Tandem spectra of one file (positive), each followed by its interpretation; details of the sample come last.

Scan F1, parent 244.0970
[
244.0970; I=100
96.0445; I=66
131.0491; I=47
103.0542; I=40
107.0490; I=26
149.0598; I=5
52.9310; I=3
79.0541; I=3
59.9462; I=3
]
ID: The ion is C14H14NO3+. Class: Phenylpropanoic acids. Confidence 0.94. Elutes at 2.0 min.
Chance of each structure for C14H14NO3 [M]+: 2-(3-hydroxypyridin-1-ium-1-yl)-3-phenylpropanoate, O=C(O)C(Cc1ccccc1)[n+]1cccc(O)c1, p=30% | none of these, p=70%
Peak assignments: m/z 244.0970 C14H14NO3+ (precursor) | m/z 149.0598 C9H9O2+ (loss of C5H5NO) | m/z 131.0491 C9H7O+ (loss of C5H7NO2) | m/z 107.0490 C7H7O+ (loss of C7H7NO2) | m/z 103.0542 C8H7+ (loss of C6H7NO3) | m/z 96.0445 C5H6NO+ (loss of C9H8O2) | m/z 79.0541 C6H7+ (loss of C8H7NO3)

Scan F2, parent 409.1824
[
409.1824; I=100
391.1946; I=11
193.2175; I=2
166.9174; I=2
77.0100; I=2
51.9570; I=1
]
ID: No annotation. Elutes at 2.1 min.

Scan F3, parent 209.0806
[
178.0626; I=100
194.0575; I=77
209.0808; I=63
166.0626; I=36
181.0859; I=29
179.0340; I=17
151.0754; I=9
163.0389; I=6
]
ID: The ion is C11H13O4+. Confidence 0.99. Elutes at 2.0 min.
Peak assignments: m/z 209.0808 C11H13O4+ (precursor) | m/z 194.0575 C10H10O4+• | m/z 181.0859 C10H13O3+ (loss of CO) | m/z 179.0340 C9H7O4+ (loss of C2H6) | m/z 178.0626 C10H10O3+• | m/z 166.0626 C9H10O3+• | m/z 163.0389 C9H7O3+ (loss of C2H6O) | m/z 151.0754 C9H11O2+ (loss of C2H2O2)

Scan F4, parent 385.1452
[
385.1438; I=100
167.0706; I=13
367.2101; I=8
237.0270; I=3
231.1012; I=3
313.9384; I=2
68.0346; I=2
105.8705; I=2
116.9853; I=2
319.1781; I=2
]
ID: No confident match or formula. Elutes at 2.1 min.

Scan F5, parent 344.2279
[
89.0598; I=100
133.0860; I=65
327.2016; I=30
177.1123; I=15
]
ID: C14H30O8, seen as [M+NH4]+; assigned to heptaethylene glycol, OCCOCCOCCOCCOCCOCCOCCO. Class: Organooxygen compounds. Confidence 0.96. Elutes at 2.0 min.
Chance of each structure for C14H30O8 [M+NH4]+: heptaethylene glycol, OCCOCCOCCOCCOCCOCCOCCO, p=96% | none of these, p=4%
Peak assignments: m/z 327.2016 C14H31O8+ (loss of NH3) | m/z 177.1123 C8H17O4+ (*CCOCCOCCOCCO) | m/z 133.0860 C6H13O3+ (*CCOCCOCCO) | m/z 89.0598 C4H9O2+ (*CCOCCO)

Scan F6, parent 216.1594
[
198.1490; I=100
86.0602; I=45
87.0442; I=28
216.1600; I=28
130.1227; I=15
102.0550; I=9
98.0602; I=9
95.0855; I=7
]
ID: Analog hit: a known compound | CCCCCC(O)C=CCNCCCC(=O)O | [M+H]+ | delta -28.0313 | -C2H4. Formula C11H21NO3, [M+H]+. Treat the relationship as a lead only. Elutes at 2.1 min.
Peak assignments: m/z 216.1600 C11H22NO3+ (precursor) | m/z 198.1490 C11H20NO2+ (loss of H2O) | m/z 102.0550 C4H8NO2+ (loss of C7H14O) | m/z 98.0602 C5H8NO+ (loss of C6H14O2) | m/z 95.0855 C7H11+ (loss of C4H11NO3) | m/z 87.0442 C4H7O2+ (loss of C7H15NO) | m/z 86.0602 C4H8NO+ (loss of C7H14O2)

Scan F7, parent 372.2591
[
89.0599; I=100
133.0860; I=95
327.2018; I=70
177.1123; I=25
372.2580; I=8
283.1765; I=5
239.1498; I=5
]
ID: C16H38NO8+; most likely C16H34O8 as [M+NH4]+. No structure assigned. Class: Organooxygen compounds. Confidence 0.96. Elutes at 2.1 min.
Chance of each structure for C16H34O8 [M+NH4]+: CCOCCOCCOCCOCCOCCOCCOCCO, p=20% | none of these, p=80%
Peak assignments: m/z 372.2580 C16H38NO8+ (precursor) | m/z 327.2018 C14H31O8+ (loss of C2H7N) | m/z 239.1498 C10H23O6+ (loss of C6H15NO2) | m/z 177.1123 C8H17O4+ (loss of C8H21NO4) | m/z 133.0860 C6H13O3+ | m/z 89.0599 C4H9O2+

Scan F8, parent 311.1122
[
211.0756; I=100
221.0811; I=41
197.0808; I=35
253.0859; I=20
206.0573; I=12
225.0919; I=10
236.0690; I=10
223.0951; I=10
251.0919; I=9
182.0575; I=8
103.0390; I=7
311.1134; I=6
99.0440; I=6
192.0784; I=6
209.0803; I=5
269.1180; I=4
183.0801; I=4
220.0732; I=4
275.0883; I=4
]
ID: Best ion formula, uncertain: C15H19O7+. Confidence 0.78. Elutes at 2.1 min.
Peak assignments: m/z 311.1134 C15H19O7+ (precursor) | m/z 251.0919 C13H15O5+ (loss of C2H4O2) | m/z 221.0811 C12H13O4+ (loss of C3H6O3) | m/z 211.0756 C14H11O2+ (loss of CH8O5) | m/z 209.0803 C11H13O4+ (loss of C4H6O3) | m/z 206.0573 C11H10O4+• | m/z 197.0808 C10H13O4+ (loss of C5H6O3) | m/z 183.0801 C13H11O+ (loss of C2H8O6) | m/z 103.0390 C4H7O3+ | m/z 99.0440 C5H7O2+

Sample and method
Species: Homo sapiens
MS platform: Q Exactive
Sample: material: skin swab; time: day 10; treatment: bacteriophage therapy with antibiotics; extract: ethanol-water (1:1); clinical group: Staphylococcus aureus device infection; method: C18 reverse phase, positive ESI, Q Exactive
Study: Bacteriophage
MassIVE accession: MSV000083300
